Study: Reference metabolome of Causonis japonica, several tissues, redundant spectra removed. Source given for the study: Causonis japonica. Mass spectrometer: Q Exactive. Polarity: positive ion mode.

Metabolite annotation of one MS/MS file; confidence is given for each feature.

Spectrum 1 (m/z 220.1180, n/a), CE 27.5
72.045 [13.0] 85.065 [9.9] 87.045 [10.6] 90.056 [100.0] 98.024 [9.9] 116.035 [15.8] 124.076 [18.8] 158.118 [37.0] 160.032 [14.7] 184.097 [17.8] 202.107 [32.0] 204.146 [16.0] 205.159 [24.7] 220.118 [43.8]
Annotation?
Formula C9H17NO5, ion [M+H]+. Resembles pantothenic acid (CC(C)(CO)C(O)C(=O)NCCC(=O)O) but not peak for peak; possibly an isomer.
Assigned peaks: 72.045 C3H6NO+; 85.065 C5H9O+; 90.056 C3H8NO2+; 98.024 C4H4NO2+; 116.035 C4H6NO3+; 124.076 C7H10NO+; 184.097 C9H14NO3+; 202.107 C9H16NO4+; 220.118 C9H18NO5+ (precursor)

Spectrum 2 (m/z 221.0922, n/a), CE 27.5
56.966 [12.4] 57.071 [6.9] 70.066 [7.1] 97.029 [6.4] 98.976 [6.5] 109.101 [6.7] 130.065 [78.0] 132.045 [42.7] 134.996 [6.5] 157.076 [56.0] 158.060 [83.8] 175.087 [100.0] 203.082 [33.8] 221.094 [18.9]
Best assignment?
Ion C11H13N2O3+, likely [M+H]+ of C11H12N2O3; structure open. (p = 0.94).
Candidates for C11H12N2O3 [M+H]+, with the chance of each: Oxindolylalanine, NC(CC1C(=O)Nc2ccccc21)C(=O)O 35%; 2-amino-3-(3-hydroxyindol-3-yl)propanoic acid, NC(CC1(O)C=Nc2ccccc21)C(=O)O 6%; O=CC1CC2(O)c3ccccc3NC2(O)N1 6%; O=C(O)C1CC2c3ccccc3NOC2N1 3%; other 50%
Assigned peaks: 57.071 C4H9+; 70.066 C4H8N+; 97.029 C5H5O2+; 109.101 C8H13+; 130.065 C9H8N+; 132.045 C8H6NO+; 157.076 C10H9N2+; 158.060 C10H8NO+; 175.087 C10H11N2O+; 203.082 C11H11N2O2+; 221.094 C11H13N2O3+ (precursor)

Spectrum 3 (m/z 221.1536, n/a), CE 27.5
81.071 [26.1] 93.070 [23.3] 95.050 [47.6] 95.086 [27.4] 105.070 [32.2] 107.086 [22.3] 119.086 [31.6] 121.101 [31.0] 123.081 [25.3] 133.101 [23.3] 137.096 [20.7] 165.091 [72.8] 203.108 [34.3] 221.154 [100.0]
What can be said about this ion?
Composition C14H21O2+; not identified further. (p = 1.00).
Assigned peaks: 81.071 C6H9+; 93.070 C7H9+; 95.050 C6H7O+; 95.086 C7H11+; 105.070 C8H9+; 107.086 C8H11+; 119.086 C9H11+; 121.101 C9H13+; 123.081 C8H11O+; 133.101 C10H13+; 137.096 C9H13O+; 165.091 C10H13O2+; 221.154 C14H21O2+ (precursor)

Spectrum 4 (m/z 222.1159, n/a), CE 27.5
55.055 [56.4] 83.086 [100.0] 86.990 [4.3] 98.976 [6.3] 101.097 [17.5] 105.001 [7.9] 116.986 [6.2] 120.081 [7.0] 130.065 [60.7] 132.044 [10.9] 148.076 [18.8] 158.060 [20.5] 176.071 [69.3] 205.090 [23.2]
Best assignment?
Composition C9H20NO3S+; not identified further. (p = 0.95).
Assigned peaks: 55.055 C4H7+; 83.086 C6H11+; 86.990 C3H3OS+; 101.097 C6H13O+; 105.001 C3H5O2S+; 120.081 C8H10N+; 205.090 C9H17O3S+

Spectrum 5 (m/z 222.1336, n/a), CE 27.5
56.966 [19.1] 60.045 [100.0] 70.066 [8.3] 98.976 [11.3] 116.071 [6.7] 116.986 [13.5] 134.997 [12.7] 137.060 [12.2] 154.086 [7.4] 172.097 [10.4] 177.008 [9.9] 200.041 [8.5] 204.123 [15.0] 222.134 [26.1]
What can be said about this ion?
Ion C9H20NO5+, likely [M+H]+ of C9H19NO5; structure open. (p = 0.97).
Assigned peaks: 60.045 C2H6NO+; 70.066 C4H8N+; 116.071 C5H10NO2+; 137.060 C8H9O2+; 154.086 C8H12NO2+; 172.097 C8H14NO3+; 204.123 C9H18NO4+; 222.134 C9H20NO5+ (precursor)
